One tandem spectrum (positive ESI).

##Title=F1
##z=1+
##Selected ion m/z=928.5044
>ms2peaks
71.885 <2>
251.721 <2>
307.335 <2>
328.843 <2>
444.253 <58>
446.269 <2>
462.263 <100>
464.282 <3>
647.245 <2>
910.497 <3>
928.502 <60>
Unassigned. RT = 305 s

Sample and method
Organism: Stapelia
Mass spectrometer: Orbitrap Fusion
Study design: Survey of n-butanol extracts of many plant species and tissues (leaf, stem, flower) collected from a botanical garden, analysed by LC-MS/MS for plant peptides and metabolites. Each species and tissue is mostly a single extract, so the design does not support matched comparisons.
Setting: botanical garden, adult live plants
Material: flower
Project: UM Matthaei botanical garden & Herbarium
Keywords: Plant peptides
Accession: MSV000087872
